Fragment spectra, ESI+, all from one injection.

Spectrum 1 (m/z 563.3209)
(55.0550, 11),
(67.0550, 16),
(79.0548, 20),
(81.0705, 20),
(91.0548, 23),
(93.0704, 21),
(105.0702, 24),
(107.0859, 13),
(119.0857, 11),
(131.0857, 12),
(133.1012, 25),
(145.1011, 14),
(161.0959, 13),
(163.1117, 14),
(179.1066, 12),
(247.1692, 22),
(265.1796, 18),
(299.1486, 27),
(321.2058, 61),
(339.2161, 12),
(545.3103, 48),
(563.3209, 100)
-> Tentative composition C31H47O9+. Retention time: 493 s.
Annotated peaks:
  m/z 55.0550 C4H7+
  m/z 67.0550 C5H7+
  m/z 79.0548 C6H7+
  m/z 81.0705 C6H9+
  m/z 91.0548 C7H7+
  m/z 93.0704 C7H9+
  m/z 105.0702 C8H9+
  m/z 107.0859 C8H11+
  m/z 119.0857 C9H11+
  m/z 131.0857 C10H11+
  m/z 133.1012 C10H13+
  m/z 145.1011 C11H13+
  m/z 161.0959 C11H13O+
  m/z 163.1117 C11H15O+
  m/z 179.1066 C11H15O2+
  m/z 247.1692 C16H23O2+
  m/z 265.1796 C16H25O3+
  m/z 299.1486 C15H23O6+
  m/z 321.2058 C19H29O4+
  m/z 339.2161 C19H31O5+
  m/z 545.3103 C31H45O8+ loss of H2O
  m/z 563.3209 precursor

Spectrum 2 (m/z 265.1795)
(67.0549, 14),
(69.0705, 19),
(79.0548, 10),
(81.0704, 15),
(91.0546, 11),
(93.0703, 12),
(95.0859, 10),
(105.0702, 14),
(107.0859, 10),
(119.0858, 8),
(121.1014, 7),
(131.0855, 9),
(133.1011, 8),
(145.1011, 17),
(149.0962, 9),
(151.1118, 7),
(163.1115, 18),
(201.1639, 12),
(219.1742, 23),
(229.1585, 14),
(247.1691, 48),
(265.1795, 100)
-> Composition C16H25O3+; not identified further. Co-elutes with scan 1, which gives this ion as a fragment: possibly formed in the source. Retention time: 495 s.
Annotated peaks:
  m/z 67.0549 C5H7+ loss of C11H18O3
  m/z 69.0705 C5H9+ loss of C11H16O3
  m/z 79.0548 C6H7+ loss of C10H18O3
  m/z 81.0704 C6H9+ loss of C10H16O3
  m/z 91.0546 C7H7+ loss of C9H18O3
  m/z 93.0703 C7H9+ loss of C9H16O3
  m/z 95.0859 C7H11+ loss of C9H14O3
  m/z 105.0702 C8H9+ loss of C8H16O3
  m/z 107.0859 C8H11+ loss of C8H14O3
  m/z 119.0858 C9H11+ loss of C7H14O3
  m/z 121.1014 C9H13+ loss of C7H12O3
  m/z 131.0855 C10H11+ loss of C6H14O3
  m/z 133.1011 C10H13+ loss of C6H12O3
  m/z 145.1011 C11H13+ loss of C5H12O3
  m/z 149.0962 C10H13O+ loss of C6H12O2
  m/z 151.1118 C10H15O+ loss of C6H10O2
  m/z 163.1115 C11H15O+ loss of C5H10O2
  m/z 201.1639 C15H21+ loss of CH2O2 + H2O
  m/z 219.1742 C15H23O+ loss of CH2O2
  m/z 229.1585 C16H21O+ loss of 2 H2O
  m/z 247.1691 C16H23O2+ loss of H2O
  m/z 265.1795 precursor

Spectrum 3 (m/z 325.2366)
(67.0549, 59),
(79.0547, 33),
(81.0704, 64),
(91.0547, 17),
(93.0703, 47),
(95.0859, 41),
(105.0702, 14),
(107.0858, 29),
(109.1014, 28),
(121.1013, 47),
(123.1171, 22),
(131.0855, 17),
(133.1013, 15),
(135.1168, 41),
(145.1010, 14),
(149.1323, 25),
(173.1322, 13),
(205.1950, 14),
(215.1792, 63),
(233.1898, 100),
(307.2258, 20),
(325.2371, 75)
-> Composition C19H33O4+; not identified further. Retention time: 525 s.
Annotated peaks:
  m/z 67.0549 C5H7+
  m/z 79.0547 C6H7+
  m/z 81.0704 C6H9+
  m/z 91.0547 C7H7+
  m/z 93.0703 C7H9+
  m/z 95.0859 C7H11+
  m/z 105.0702 C8H9+
  m/z 107.0858 C8H11+
  m/z 109.1014 C8H13+
  m/z 121.1013 C9H13+
  m/z 123.1171 C9H15+
  m/z 131.0855 C10H11+ loss of C9H22O4
  m/z 133.1013 C10H13+ loss of C9H20O4
  m/z 135.1168 C10H15+ loss of C9H18O4
  m/z 145.1010 C11H13+ loss of C8H20O4
  m/z 149.1323 C11H17+ loss of C8H16O4
  m/z 173.1322 C13H17+ loss of C6H16O4
  m/z 205.1950 C15H25+ loss of C4H8O4
  m/z 215.1792 C16H23+ loss of C3H10O4
  m/z 233.1898 C16H25O+ loss of C3H8O3
  m/z 325.2371 precursor

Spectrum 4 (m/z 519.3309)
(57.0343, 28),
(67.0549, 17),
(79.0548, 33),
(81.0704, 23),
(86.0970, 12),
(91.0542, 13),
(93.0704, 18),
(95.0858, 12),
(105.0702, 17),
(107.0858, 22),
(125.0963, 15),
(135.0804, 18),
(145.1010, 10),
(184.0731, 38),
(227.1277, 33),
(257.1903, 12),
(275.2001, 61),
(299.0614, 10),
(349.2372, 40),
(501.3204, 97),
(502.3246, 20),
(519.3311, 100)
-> The ion is best explained as C30H47O7+. Retention time: 546 s.
Annotated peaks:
  m/z 57.0343 C3H5O+
  m/z 67.0549 C5H7+
  m/z 79.0548 C6H7+
  m/z 81.0704 C6H9+
  m/z 91.0542 C7H7+
  m/z 93.0704 C7H9+
  m/z 95.0858 C7H11+
  m/z 105.0702 C8H9+
  m/z 107.0858 C8H11+
  m/z 125.0963 C8H13O+
  m/z 135.0804 C9H11O+
  m/z 145.1010 C11H13+
  m/z 184.0731 C9H12O4+•
  m/z 227.1277 C12H19O4+
  m/z 257.1903 C18H25O+
  m/z 275.2001 C18H27O2+
  m/z 349.2372 C21H33O4+ loss of C9H14O3
  m/z 501.3204 C30H45O6+ loss of H2O
  m/z 519.3311 precursor

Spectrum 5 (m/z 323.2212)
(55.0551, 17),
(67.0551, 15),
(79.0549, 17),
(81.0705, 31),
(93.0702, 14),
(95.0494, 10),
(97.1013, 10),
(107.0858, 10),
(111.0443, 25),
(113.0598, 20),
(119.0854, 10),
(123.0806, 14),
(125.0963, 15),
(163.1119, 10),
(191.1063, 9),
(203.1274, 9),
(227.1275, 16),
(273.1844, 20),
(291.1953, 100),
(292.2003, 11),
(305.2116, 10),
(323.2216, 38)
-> Composition C19H31O4+; not identified further. Retention time: 573 s.
Annotated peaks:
  m/z 55.0551 C4H7+
  m/z 67.0551 C5H7+
  m/z 79.0549 C6H7+
  m/z 81.0705 C6H9+
  m/z 93.0702 C7H9+
  m/z 95.0494 C6H7O+
  m/z 97.1013 C7H13+
  m/z 107.0858 C8H11+
  m/z 111.0443 C6H7O2+
  m/z 113.0598 C6H9O2+
  m/z 119.0854 C9H11+
  m/z 123.0806 C8H11O+
  m/z 125.0963 C8H13O+ loss of C11H18O3
  m/z 163.1119 C11H15O+ loss of C8H16O3
  m/z 191.1063 C12H15O2+ loss of C7H16O2
  m/z 203.1274 C10H19O4+ loss of C9H12
  m/z 227.1275 C12H19O4+ loss of C7H12
  m/z 273.1844 C18H25O2+ loss of CH6O2
  m/z 291.1953 C18H27O3+ loss of CH4O
  m/z 305.2116 C19H29O3+ loss of H2O
  m/z 323.2216 precursor

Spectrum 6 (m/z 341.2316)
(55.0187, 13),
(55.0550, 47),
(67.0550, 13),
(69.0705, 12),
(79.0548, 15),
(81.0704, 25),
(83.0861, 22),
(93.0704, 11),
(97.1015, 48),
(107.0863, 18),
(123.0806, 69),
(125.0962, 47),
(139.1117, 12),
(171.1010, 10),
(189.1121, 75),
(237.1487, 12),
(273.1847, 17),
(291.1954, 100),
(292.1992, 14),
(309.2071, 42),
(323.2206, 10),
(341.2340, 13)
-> Composition C19H33O5+; not identified further. Retention time: 488 s.
Annotated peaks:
  m/z 55.0187 C3H3O+
  m/z 55.0550 C4H7+
  m/z 67.0550 C5H7+
  m/z 69.0705 C5H9+
  m/z 79.0548 C6H7+
  m/z 81.0704 C6H9+
  m/z 83.0861 C6H11+
  m/z 93.0704 C7H9+
  m/z 97.1015 C7H13+
  m/z 107.0863 C8H11+
  m/z 123.0806 C8H11O+
  m/z 125.0962 C8H13O+
  m/z 139.1117 C9H15O+
  m/z 171.1010 C9H15O3+ loss of C10H18O2
  m/z 189.1121 C9H17O4+ loss of C10H16O
  m/z 237.1487 C14H21O3+ loss of C5H12O2
  m/z 273.1847 C18H25O2+ loss of CH8O3
  m/z 291.1954 C18H27O3+ loss of CH6O2
  m/z 309.2071 C18H29O4+ loss of CH4O
  m/z 341.2340 precursor

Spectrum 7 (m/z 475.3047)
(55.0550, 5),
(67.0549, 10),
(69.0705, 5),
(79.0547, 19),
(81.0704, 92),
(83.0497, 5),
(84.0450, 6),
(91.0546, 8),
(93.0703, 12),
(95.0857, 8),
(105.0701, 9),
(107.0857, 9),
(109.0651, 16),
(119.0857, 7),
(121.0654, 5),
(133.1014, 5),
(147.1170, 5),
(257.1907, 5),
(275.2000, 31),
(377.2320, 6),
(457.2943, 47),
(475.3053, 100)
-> Composition C28H43O6+; not identified further. Retention time: 521 s.
Annotated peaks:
  m/z 55.0550 C4H7+
  m/z 67.0549 C5H7+
  m/z 69.0705 C5H9+
  m/z 79.0547 C6H7+
  m/z 81.0704 C6H9+
  m/z 83.0497 C5H7O+
  m/z 91.0546 C7H7+
  m/z 93.0703 C7H9+
  m/z 95.0857 C7H11+
  m/z 105.0701 C8H9+
  m/z 107.0857 C8H11+
  m/z 109.0651 C7H9O+
  m/z 119.0857 C9H11+
  m/z 121.0654 C8H9O+
  m/z 133.1014 C10H13+
  m/z 147.1170 C11H15+
  m/z 257.1907 C18H25O+
  m/z 275.2000 C18H27O2+
  m/z 377.2320 C22H33O5+ loss of C6H10O
  m/z 457.2943 C28H41O5+ loss of H2O
  m/z 475.3053 precursor

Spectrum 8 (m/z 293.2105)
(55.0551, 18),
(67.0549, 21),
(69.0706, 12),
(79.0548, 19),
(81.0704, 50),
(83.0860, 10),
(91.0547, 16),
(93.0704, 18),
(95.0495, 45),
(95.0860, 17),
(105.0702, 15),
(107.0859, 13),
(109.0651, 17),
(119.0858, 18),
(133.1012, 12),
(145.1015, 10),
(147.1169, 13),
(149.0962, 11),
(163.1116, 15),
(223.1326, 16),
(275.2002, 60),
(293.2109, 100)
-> Composition C18H29O3+; not identified further. Retention time: 521 s.
Annotated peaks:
  m/z 55.0551 C4H7+
  m/z 67.0549 C5H7+
  m/z 69.0706 C5H9+
  m/z 79.0548 C6H7+
  m/z 81.0704 C6H9+
  m/z 83.0860 C6H11+
  m/z 91.0547 C7H7+
  m/z 93.0704 C7H9+
  m/z 95.0495 C6H7O+ loss of C12H22O2
  m/z 95.0860 C7H11+ loss of C11H18O3
  m/z 105.0702 C8H9+ loss of C10H20O3
  m/z 107.0859 C8H11+ loss of C10H18O3
  m/z 109.0651 C7H9O+ loss of C11H20O2
  m/z 119.0858 C9H11+ loss of C9H18O3
  m/z 133.1012 C10H13+ loss of C8H16O3
  m/z 145.1015 C11H13+ loss of C7H16O3
  m/z 147.1169 C11H15+ loss of C7H14O3
  m/z 149.0962 C10H13O+ loss of C8H16O2
  m/z 163.1116 C11H15O+ loss of C7H14O2
  m/z 223.1326 C13H19O3+ loss of C5H10
  m/z 275.2002 C18H27O2+ loss of H2O
  m/z 293.2109 precursor

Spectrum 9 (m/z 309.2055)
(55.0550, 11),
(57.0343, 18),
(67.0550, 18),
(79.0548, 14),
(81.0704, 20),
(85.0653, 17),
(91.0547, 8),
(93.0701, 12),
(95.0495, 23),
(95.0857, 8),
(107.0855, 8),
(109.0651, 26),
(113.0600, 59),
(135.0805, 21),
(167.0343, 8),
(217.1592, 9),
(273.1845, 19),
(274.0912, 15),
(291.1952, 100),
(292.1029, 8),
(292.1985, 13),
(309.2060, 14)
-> Composition C18H29O4+; not identified further. Retention time: 486 s.
Annotated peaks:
  m/z 55.0550 C4H7+
  m/z 57.0343 C3H5O+
  m/z 67.0550 C5H7+
  m/z 79.0548 C6H7+
  m/z 81.0704 C6H9+
  m/z 85.0653 C5H9O+
  m/z 91.0547 C7H7+
  m/z 93.0701 C7H9+
  m/z 95.0495 C6H7O+
  m/z 95.0857 C7H11+
  m/z 107.0855 C8H11+
  m/z 109.0651 C7H9O+
  m/z 113.0600 C6H9O2+ loss of C12H20O2
  m/z 135.0805 C9H11O+ loss of C9H18O3
  m/z 167.0343 C8H7O4+ loss of C10H22
  m/z 217.1592 C15H21O+ loss of C3H8O3
  m/z 273.1845 C18H25O2+ loss of 2 H2O
  m/z 291.1952 C18H27O3+ loss of H2O
  m/z 309.2060 precursor

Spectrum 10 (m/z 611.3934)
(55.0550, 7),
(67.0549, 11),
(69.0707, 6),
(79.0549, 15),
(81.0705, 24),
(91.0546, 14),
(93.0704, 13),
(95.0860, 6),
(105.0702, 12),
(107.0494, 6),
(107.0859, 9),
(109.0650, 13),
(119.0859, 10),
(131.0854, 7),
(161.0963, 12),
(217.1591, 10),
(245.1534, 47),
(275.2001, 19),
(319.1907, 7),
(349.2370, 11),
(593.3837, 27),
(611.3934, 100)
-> Tentative composition C37H55O7+. Retention time: 553 s.
Annotated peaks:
  m/z 55.0550 C4H7+
  m/z 67.0549 C5H7+
  m/z 69.0707 C5H9+
  m/z 79.0549 C6H7+
  m/z 81.0705 C6H9+
  m/z 91.0546 C7H7+
  m/z 93.0704 C7H9+
  m/z 95.0860 C7H11+
  m/z 105.0702 C8H9+
  m/z 107.0494 C7H7O+
  m/z 107.0859 C8H11+
  m/z 109.0650 C7H9O+
  m/z 119.0859 C9H11+
  m/z 131.0854 C10H11+
  m/z 161.0963 C11H13O+
  m/z 217.1591 C15H21O+
  m/z 245.1534 C16H21O2+
  m/z 275.2001 C18H27O2+
  m/z 319.1907 C19H27O4+
  m/z 349.2370 C21H33O4+
  m/z 593.3837 C37H53O6+ loss of H2O
  m/z 611.3934 precursor

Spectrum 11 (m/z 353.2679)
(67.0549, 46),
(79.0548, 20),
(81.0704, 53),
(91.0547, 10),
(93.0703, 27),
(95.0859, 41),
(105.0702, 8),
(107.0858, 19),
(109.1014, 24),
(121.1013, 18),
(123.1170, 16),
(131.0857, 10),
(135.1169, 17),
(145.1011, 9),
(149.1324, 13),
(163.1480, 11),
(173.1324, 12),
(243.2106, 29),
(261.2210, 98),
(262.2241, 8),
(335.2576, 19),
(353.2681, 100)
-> Composition C21H37O4+; not identified further. Likely class: Fatty Acyls. Retention time: 536 s.
Annotated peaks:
  m/z 67.0549 C5H7+
  m/z 79.0548 C6H7+
  m/z 81.0704 C6H9+
  m/z 91.0547 C7H7+
  m/z 93.0703 C7H9+
  m/z 95.0859 C7H11+
  m/z 105.0702 C8H9+
  m/z 107.0858 C8H11+
  m/z 109.1014 C8H13+
  m/z 121.1013 C9H13+
  m/z 123.1170 C9H15+
  m/z 131.0857 C10H11+
  m/z 135.1169 C10H15+
  m/z 145.1011 C11H13+
  m/z 149.1324 C11H17+
  m/z 163.1480 C12H19+ loss of C9H18O4
  m/z 173.1324 C13H17+ loss of C8H20O4
  m/z 243.2106 C18H27+ loss of C3H10O4
  m/z 261.2210 C18H29O+ loss of C3H8O3
  m/z 335.2576 C21H35O3+ loss of H2O
  m/z 353.2681 precursor

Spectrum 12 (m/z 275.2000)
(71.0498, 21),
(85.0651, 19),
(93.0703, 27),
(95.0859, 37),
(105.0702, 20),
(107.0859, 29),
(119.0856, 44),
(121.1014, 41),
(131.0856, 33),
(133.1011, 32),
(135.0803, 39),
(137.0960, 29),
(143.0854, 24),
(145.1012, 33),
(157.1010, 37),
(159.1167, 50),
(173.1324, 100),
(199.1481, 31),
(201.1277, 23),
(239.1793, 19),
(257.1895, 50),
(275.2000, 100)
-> Composition C18H27O2+; not identified further. Likely class: Prenol lipids. Retention time: 501 s.
Annotated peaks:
  m/z 71.0498 C4H7O+
  m/z 85.0651 C5H9O+ loss of C13H18O
  m/z 93.0703 C7H9+ loss of C11H18O2
  m/z 95.0859 C7H11+ loss of C11H16O2
  m/z 105.0702 C8H9+ loss of C10H18O2
  m/z 107.0859 C8H11+ loss of C10H16O2
  m/z 119.0856 C9H11+ loss of C9H16O2
  m/z 121.1014 C9H13+ loss of C9H14O2
  m/z 131.0856 C10H11+ loss of C8H16O2
  m/z 133.1011 C10H13+ loss of C8H14O2
  m/z 135.0803 C9H11O+ loss of C9H16O
  m/z 137.0960 C9H13O+ loss of C9H14O
  m/z 143.0854 C11H11+ loss of C7H16O2
  m/z 145.1012 C11H13+ loss of C7H14O2
  m/z 157.1010 C12H13+ loss of C6H14O2
  m/z 159.1167 C12H15+ loss of C6H12O2
  m/z 173.1324 C13H17+ loss of C5H10O2
  m/z 199.1481 C15H19+ loss of C3H8O2
  m/z 201.1277 C14H17O+ loss of C4H10O
  m/z 239.1793 C18H23+ loss of 2 H2O
  m/z 257.1895 C18H25O+ loss of H2O
  m/z 275.2000 precursor

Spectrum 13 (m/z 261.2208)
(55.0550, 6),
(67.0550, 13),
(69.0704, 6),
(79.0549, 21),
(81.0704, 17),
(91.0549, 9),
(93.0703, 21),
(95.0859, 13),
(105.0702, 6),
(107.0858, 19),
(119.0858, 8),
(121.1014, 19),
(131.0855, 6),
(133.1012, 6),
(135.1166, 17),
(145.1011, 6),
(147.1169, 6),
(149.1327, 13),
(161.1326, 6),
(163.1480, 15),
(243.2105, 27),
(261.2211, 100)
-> Composition C18H29O+; not identified further. Retention time: 538 s.
Annotated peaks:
  m/z 55.0550 C4H7+
  m/z 67.0550 C5H7+ loss of C13H22O
  m/z 69.0704 C5H9+ loss of C13H20O
  m/z 79.0549 C6H7+ loss of C12H22O
  m/z 81.0704 C6H9+ loss of C12H20O
  m/z 91.0549 C7H7+ loss of C11H22O
  m/z 93.0703 C7H9+ loss of C11H20O
  m/z 95.0859 C7H11+ loss of C11H18O
  m/z 105.0702 C8H9+ loss of C10H20O
  m/z 107.0858 C8H11+ loss of C10H18O
  m/z 119.0858 C9H11+ loss of C9H18O
  m/z 121.1014 C9H13+ loss of C9H16O
  m/z 131.0855 C10H11+ loss of C8H18O
  m/z 133.1012 C10H13+ loss of C8H16O
  m/z 135.1166 C10H15+ loss of C8H14O
  m/z 145.1011 C11H13+ loss of C7H16O
  m/z 147.1169 C11H15+ loss of C7H14O
  m/z 149.1327 C11H17+ loss of C7H12O
  m/z 161.1326 C12H17+ loss of C6H12O
  m/z 163.1480 C12H19+ loss of C6H10O
  m/z 243.2105 C18H27+ loss of H2O
  m/z 261.2211 precursor

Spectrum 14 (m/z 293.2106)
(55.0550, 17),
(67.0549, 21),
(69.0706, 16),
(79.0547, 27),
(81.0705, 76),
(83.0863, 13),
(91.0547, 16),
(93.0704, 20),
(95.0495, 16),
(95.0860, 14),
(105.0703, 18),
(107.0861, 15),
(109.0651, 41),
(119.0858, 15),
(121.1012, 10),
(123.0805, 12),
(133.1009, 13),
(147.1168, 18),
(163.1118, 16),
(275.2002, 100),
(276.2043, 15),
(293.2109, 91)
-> C18H29O3+; most likely C18H28O3 as [M+H]+. No structure assigned. Retention time: 544 s.
Annotated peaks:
  m/z 55.0550 C4H7+
  m/z 67.0549 C5H7+
  m/z 69.0706 C5H9+
  m/z 79.0547 C6H7+
  m/z 81.0705 C6H9+
  m/z 83.0863 C6H11+
  m/z 91.0547 C7H7+
  m/z 93.0704 C7H9+
  m/z 95.0495 C6H7O+ loss of C12H22O2
  m/z 95.0860 C7H11+ loss of C11H18O3
  m/z 105.0703 C8H9+ loss of C10H20O3
  m/z 107.0861 C8H11+ loss of C10H18O3
  m/z 109.0651 C7H9O+ loss of C11H20O2
  m/z 119.0858 C9H11+ loss of C9H18O3
  m/z 121.1012 C9H13+ loss of C9H16O3
  m/z 123.0805 C8H11O+ loss of C10H18O2
  m/z 133.1009 C10H13+ loss of C8H16O3
  m/z 147.1168 C11H15+ loss of C7H14O3
  m/z 163.1118 C11H15O+ loss of C7H14O2
  m/z 275.2002 C18H27O2+ loss of H2O
  m/z 293.2109 precursor
Chance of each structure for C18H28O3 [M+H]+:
  FA 18:4+1O, CCC=CCC1C(=O)C=CC1CCCCCCCC(=O)O 0.13
  something else 0.87

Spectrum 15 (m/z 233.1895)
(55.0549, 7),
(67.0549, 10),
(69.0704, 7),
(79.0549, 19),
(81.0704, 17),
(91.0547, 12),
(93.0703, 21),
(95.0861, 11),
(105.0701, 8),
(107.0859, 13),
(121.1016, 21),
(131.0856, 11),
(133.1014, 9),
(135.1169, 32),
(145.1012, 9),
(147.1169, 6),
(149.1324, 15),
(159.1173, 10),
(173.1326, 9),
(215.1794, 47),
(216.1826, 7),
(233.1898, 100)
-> Composition C16H25O+; not identified further. Retention time: 527 s.
Annotated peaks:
  m/z 55.0549 C4H7+ loss of C12H18O
  m/z 67.0549 C5H7+ loss of C11H18O
  m/z 69.0704 C5H9+ loss of C11H16O
  m/z 79.0549 C6H7+ loss of C10H18O
  m/z 81.0704 C6H9+ loss of C10H16O
  m/z 91.0547 C7H7+ loss of C9H18O
  m/z 93.0703 C7H9+ loss of C9H16O
  m/z 95.0861 C7H11+ loss of C9H14O
  m/z 105.0701 C8H9+ loss of C8H16O
  m/z 107.0859 C8H11+ loss of C8H14O
  m/z 121.1016 C9H13+ loss of C7H12O
  m/z 131.0856 C10H11+ loss of C6H14O
  m/z 133.1014 C10H13+ loss of C6H12O
  m/z 135.1169 C10H15+ loss of C6H10O
  m/z 145.1012 C11H13+ loss of C5H12O
  m/z 147.1169 C11H15+ loss of C5H10O
  m/z 149.1324 C11H17+ loss of C5H8O
  m/z 159.1173 C12H15+ loss of C4H10O
  m/z 173.1326 C13H17+ loss of C3H8O
  m/z 215.1794 C16H23+ loss of H2O
  m/z 233.1898 precursor

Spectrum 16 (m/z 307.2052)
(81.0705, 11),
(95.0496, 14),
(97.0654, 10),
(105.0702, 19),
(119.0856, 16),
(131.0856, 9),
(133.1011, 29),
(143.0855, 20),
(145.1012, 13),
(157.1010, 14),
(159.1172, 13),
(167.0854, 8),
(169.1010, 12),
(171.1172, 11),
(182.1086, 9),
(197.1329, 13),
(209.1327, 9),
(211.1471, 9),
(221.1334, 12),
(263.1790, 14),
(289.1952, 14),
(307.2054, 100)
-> Tentative composition C22H27O+. Retention time: 497 s.
Annotated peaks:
  m/z 81.0705 C6H9+
  m/z 95.0496 C6H7O+
  m/z 97.0654 C6H9O+
  m/z 105.0702 C8H9+
  m/z 119.0856 C9H11+ loss of C13H16O
  m/z 131.0856 C10H11+ loss of C12H16O
  m/z 133.1011 C10H13+ loss of C12H14O
  m/z 143.0855 C11H11+ loss of C11H16O
  m/z 145.1012 C11H13+ loss of C11H14O
  m/z 157.1010 C12H13+ loss of C10H14O
  m/z 159.1172 C12H15+ loss of C10H12O
  m/z 167.0854 C13H11+ loss of C9H16O
  m/z 169.1010 C13H13+ loss of C9H14O
  m/z 171.1172 C13H15+ loss of C9H12O
  m/z 182.1086 C14H14+•
  m/z 197.1329 C15H17+ loss of C7H10O
  m/z 209.1327 C16H17+ loss of C6H10O
  m/z 221.1334 C17H17+ loss of C5H10O
  m/z 263.1790 C20H23+ loss of C2H4O
  m/z 289.1952 C22H25+ loss of H2O
  m/z 307.2054 precursor

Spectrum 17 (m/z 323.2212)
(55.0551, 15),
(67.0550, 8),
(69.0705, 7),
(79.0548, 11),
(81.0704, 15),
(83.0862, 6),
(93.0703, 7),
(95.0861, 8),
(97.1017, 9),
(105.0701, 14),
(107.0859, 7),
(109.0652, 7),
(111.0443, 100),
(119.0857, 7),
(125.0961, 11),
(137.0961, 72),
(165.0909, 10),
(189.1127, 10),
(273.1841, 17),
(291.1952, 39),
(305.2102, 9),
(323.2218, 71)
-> Composition C19H31O4+; not identified further. Retention time: 488 s.
Annotated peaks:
  m/z 55.0551 C4H7+
  m/z 67.0550 C5H7+
  m/z 69.0705 C5H9+
  m/z 79.0548 C6H7+
  m/z 81.0704 C6H9+
  m/z 83.0862 C6H11+
  m/z 93.0703 C7H9+
  m/z 95.0861 C7H11+
  m/z 97.1017 C7H13+
  m/z 105.0701 C8H9+
  m/z 107.0859 C8H11+
  m/z 109.0652 C7H9O+
  m/z 111.0443 C6H7O2+
  m/z 119.0857 C9H11+
  m/z 125.0961 C8H13O+ loss of C11H18O3
  m/z 137.0961 C9H13O+ loss of C10H18O3
  m/z 165.0909 C10H13O2+ loss of C9H18O2
  m/z 189.1127 C9H17O4+ loss of C10H14
  m/z 291.1952 C18H27O3+ loss of CH4O
  m/z 323.2218 precursor

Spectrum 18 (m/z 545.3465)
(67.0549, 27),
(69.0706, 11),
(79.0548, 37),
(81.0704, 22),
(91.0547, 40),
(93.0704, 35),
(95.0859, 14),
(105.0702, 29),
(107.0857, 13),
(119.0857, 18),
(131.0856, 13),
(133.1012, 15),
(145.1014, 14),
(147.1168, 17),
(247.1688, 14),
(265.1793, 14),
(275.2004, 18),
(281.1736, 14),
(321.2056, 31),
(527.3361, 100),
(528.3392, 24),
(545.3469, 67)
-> Composition C32H49O7+; not identified further. Retention time: 571 s.
Annotated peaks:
  m/z 67.0549 C5H7+
  m/z 69.0706 C5H9+
  m/z 79.0548 C6H7+
  m/z 81.0704 C6H9+
  m/z 91.0547 C7H7+
  m/z 93.0704 C7H9+
  m/z 95.0859 C7H11+
  m/z 105.0702 C8H9+
  m/z 107.0857 C8H11+
  m/z 119.0857 C9H11+
  m/z 131.0856 C10H11+
  m/z 133.1012 C10H13+
  m/z 145.1014 C11H13+
  m/z 147.1168 C11H15+
  m/z 247.1688 C16H23O2+
  m/z 265.1793 C16H25O3+
  m/z 275.2004 C18H27O2+
  m/z 321.2056 C19H29O4+
  m/z 527.3361 C32H47O6+ loss of H2O
  m/z 545.3469 precursor

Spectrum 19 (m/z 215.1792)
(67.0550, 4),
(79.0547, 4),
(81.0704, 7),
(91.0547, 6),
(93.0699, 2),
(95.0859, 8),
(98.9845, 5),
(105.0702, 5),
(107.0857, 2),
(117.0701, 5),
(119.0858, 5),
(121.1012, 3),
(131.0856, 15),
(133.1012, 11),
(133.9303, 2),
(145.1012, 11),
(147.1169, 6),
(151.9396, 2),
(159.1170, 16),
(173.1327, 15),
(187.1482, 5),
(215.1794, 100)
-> Composition C16H23+; not identified further. Co-elutes with scan 15, which gives this ion as a fragment: possibly formed in the source. Retention time: 528 s.
Annotated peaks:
  m/z 67.0550 C5H7+ loss of C11H16
  m/z 79.0547 C6H7+ loss of C10H16
  m/z 81.0704 C6H9+ loss of C10H14
  m/z 91.0547 C7H7+ loss of C9H16
  m/z 93.0699 C7H9+ loss of C9H14
  m/z 95.0859 C7H11+ loss of C9H12
  m/z 105.0702 C8H9+ loss of C8H14
  m/z 107.0857 C8H11+ loss of C8H12
  m/z 117.0701 C9H9+ loss of C7H14
  m/z 119.0858 C9H11+ loss of C7H12
  m/z 121.1012 C9H13+ loss of C7H10
  m/z 131.0856 C10H11+ loss of C6H12
  m/z 133.1012 C10H13+ loss of C6H10
  m/z 145.1012 C11H13+ loss of C5H10
  m/z 147.1169 C11H15+ loss of C5H8
  m/z 159.1170 C12H15+ loss of C4H8
  m/z 173.1327 C13H17+ loss of C3H6
  m/z 187.1482 C14H19+ loss of C2H4
  m/z 215.1794 precursor

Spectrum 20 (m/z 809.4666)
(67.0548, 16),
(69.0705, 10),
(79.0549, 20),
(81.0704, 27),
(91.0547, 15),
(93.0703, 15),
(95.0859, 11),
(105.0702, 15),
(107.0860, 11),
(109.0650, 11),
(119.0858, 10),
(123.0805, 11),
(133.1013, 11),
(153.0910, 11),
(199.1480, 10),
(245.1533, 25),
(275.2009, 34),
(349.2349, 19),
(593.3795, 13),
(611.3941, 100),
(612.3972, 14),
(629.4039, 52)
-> Composition C43H69O14+; not identified further. Retention time: 555 s.
Annotated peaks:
  m/z 67.0548 C5H7+
  m/z 69.0705 C5H9+
  m/z 79.0549 C6H7+
  m/z 81.0704 C6H9+
  m/z 91.0547 C7H7+
  m/z 93.0703 C7H9+
  m/z 95.0859 C7H11+
  m/z 105.0702 C8H9+
  m/z 107.0860 C8H11+
  m/z 109.0650 C7H9O+
  m/z 119.0858 C9H11+
  m/z 123.0805 C8H11O+
  m/z 133.1013 C10H13+
  m/z 153.0910 C9H13O2+
  m/z 199.1480 C15H19+
  m/z 245.1533 C16H21O2+
  m/z 275.2009 C18H27O2+
  m/z 611.3941 C37H55O7+ loss of C6H14O7
  m/z 629.4039 C37H57O8+ loss of C6H12O6

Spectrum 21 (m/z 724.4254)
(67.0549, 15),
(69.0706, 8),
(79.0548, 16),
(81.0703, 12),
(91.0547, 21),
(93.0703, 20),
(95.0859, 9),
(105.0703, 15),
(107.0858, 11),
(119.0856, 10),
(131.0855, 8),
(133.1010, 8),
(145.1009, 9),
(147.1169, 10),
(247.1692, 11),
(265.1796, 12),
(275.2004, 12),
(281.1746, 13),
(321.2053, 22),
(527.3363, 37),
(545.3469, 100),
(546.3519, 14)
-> C38H62NO12+; most likely C38H58O12 as [M+NH4]+. No structure assigned. Retention time: 571 s.
Annotated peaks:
  m/z 67.0549 C5H7+
  m/z 69.0706 C5H9+
  m/z 79.0548 C6H7+
  m/z 81.0703 C6H9+
  m/z 91.0547 C7H7+
  m/z 93.0703 C7H9+
  m/z 95.0859 C7H11+
  m/z 105.0703 C8H9+
  m/z 107.0858 C8H11+
  m/z 119.0856 C9H11+
  m/z 131.0855 C10H11+
  m/z 133.1010 C10H13+
  m/z 145.1009 C11H13+
  m/z 147.1169 C11H15+
  m/z 247.1692 C16H23O2+
  m/z 265.1796 C16H25O3+
  m/z 275.2004 C18H27O2+
  m/z 281.1746 C16H25O4+
  m/z 527.3363 C32H47O6+ loss of C6H15NO6
  m/z 545.3469 C32H49O7+ loss of C6H13NO5

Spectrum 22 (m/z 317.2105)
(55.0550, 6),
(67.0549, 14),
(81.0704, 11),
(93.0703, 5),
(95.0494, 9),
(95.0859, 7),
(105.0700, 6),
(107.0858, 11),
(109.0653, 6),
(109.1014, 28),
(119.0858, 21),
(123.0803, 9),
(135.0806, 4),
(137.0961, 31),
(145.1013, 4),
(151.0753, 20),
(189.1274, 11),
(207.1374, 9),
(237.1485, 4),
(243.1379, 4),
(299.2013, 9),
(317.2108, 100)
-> Composition C20H29O3+; not identified further. Retention time: 501 s.
Annotated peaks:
  m/z 55.0550 C4H7+
  m/z 67.0549 C5H7+
  m/z 81.0704 C6H9+
  m/z 93.0703 C7H9+
  m/z 95.0494 C6H7O+
  m/z 95.0859 C7H11+
  m/z 105.0700 C8H9+
  m/z 107.0858 C8H11+
  m/z 109.0653 C7H9O+
  m/z 109.1014 C8H13+
  m/z 119.0858 C9H11+ loss of C11H18O3
  m/z 123.0803 C8H11O+ loss of C12H18O2
  m/z 135.0806 C9H11O+ loss of C11H18O2
  m/z 137.0961 C9H13O+ loss of C11H16O2
  m/z 145.1013 C11H13+ loss of C9H16O3
  m/z 151.0753 C9H11O2+ loss of C11H18O
  m/z 189.1274 C13H17O+ loss of C7H12O2
  m/z 207.1374 C13H19O2+ loss of C7H10O
  m/z 237.1485 C14H21O3+ loss of C6H8
  m/z 243.1379 C16H19O2+ loss of C4H10O
  m/z 299.2013 C20H27O2+ loss of H2O
  m/z 317.2108 precursor

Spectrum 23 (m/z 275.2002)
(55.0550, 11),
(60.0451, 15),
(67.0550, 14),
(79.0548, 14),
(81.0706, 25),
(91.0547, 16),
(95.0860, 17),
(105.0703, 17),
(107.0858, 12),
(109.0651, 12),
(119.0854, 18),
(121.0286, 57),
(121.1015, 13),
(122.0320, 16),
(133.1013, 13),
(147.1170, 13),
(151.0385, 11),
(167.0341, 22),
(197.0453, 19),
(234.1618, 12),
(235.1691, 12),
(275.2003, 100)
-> Composition C18H27O2+; not identified further. Retention time: 546 s.
Annotated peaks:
  m/z 55.0550 C4H7+
  m/z 67.0550 C5H7+
  m/z 79.0548 C6H7+ loss of C12H20O2
  m/z 81.0706 C6H9+ loss of C12H18O2
  m/z 91.0547 C7H7+ loss of C11H20O2
  m/z 95.0860 C7H11+ loss of C11H16O2
  m/z 105.0703 C8H9+ loss of C10H18O2
  m/z 107.0858 C8H11+ loss of C10H16O2
  m/z 109.0651 C7H9O+ loss of C11H18O
  m/z 119.0854 C9H11+ loss of C9H16O2
  m/z 121.0286 C7H5O2+ loss of C11H22
  m/z 121.1015 C9H13+ loss of C9H14O2
  m/z 133.1013 C10H13+ loss of C8H14O2
  m/z 147.1170 C11H15+ loss of C7H12O2
  m/z 234.1618 C15H22O2+•
  m/z 235.1691 C15H23O2+ loss of C3H4
  m/z 275.2003 precursor

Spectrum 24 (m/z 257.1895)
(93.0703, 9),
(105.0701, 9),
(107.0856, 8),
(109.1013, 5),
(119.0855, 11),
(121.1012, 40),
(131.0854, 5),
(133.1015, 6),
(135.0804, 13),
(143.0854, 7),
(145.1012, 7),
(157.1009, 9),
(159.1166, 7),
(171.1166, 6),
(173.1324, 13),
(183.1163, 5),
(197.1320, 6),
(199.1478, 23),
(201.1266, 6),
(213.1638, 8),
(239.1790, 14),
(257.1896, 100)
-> Composition C18H25O+; not identified further. Likely class: Prenol lipids. Retention time: 501 s.
Annotated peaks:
  m/z 93.0703 C7H9+ loss of C11H16O
  m/z 105.0701 C8H9+ loss of C10H16O
  m/z 107.0856 C8H11+ loss of C10H14O
  m/z 109.1013 C8H13+ loss of C10H12O
  m/z 119.0855 C9H11+ loss of C9H14O
  m/z 121.1012 C9H13+ loss of C9H12O
  m/z 131.0854 C10H11+ loss of C8H14O
  m/z 133.1015 C10H13+ loss of C8H12O
  m/z 135.0804 C9H11O+ loss of C9H14
  m/z 143.0854 C11H11+ loss of C7H14O
  m/z 145.1012 C11H13+ loss of C7H12O
  m/z 157.1009 C12H13+ loss of C6H12O
  m/z 159.1166 C12H15+ loss of C6H10O
  m/z 171.1166 C13H15+ loss of C5H10O
  m/z 173.1324 C13H17+ loss of C5H8O
  m/z 183.1163 C14H15+ loss of C4H10O
  m/z 197.1320 C15H17+ loss of C3H8O
  m/z 199.1478 C15H19+ loss of C3H6O
  m/z 213.1638 C16H21+ loss of C2H4O
  m/z 239.1790 C18H23+ loss of H2O
  m/z 257.1896 precursor

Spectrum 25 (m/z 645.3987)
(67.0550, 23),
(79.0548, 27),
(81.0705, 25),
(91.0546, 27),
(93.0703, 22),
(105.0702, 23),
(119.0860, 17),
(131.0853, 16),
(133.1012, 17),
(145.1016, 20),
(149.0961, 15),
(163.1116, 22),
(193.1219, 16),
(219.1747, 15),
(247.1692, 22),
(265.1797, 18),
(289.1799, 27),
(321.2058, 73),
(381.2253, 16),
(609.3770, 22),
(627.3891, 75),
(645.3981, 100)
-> Tentative composition C37H57O9+. Retention time: 571 s.
Annotated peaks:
  m/z 67.0550 C5H7+
  m/z 79.0548 C6H7+
  m/z 81.0705 C6H9+
  m/z 91.0546 C7H7+
  m/z 93.0703 C7H9+
  m/z 105.0702 C8H9+
  m/z 119.0860 C9H11+
  m/z 131.0853 C10H11+
  m/z 133.1012 C10H13+
  m/z 145.1016 C11H13+
  m/z 149.0961 C10H13O+
  m/z 163.1116 C11H15O+
  m/z 193.1219 C12H17O2+
  m/z 219.1747 C15H23O+
  m/z 247.1692 C16H23O2+
  m/z 265.1797 C16H25O3+
  m/z 289.1799 C18H25O3+
  m/z 321.2058 C19H29O4+
  m/z 627.3891 C37H55O8+ loss of H2O
  m/z 645.3981 precursor

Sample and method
Sample: run type: pooled QC
Dataset: MetaboLights MTBLS1550 - GNPS Metabolomics analysis identifies metabolites associated with systemic acquired resistance in Arabidopsis
Repository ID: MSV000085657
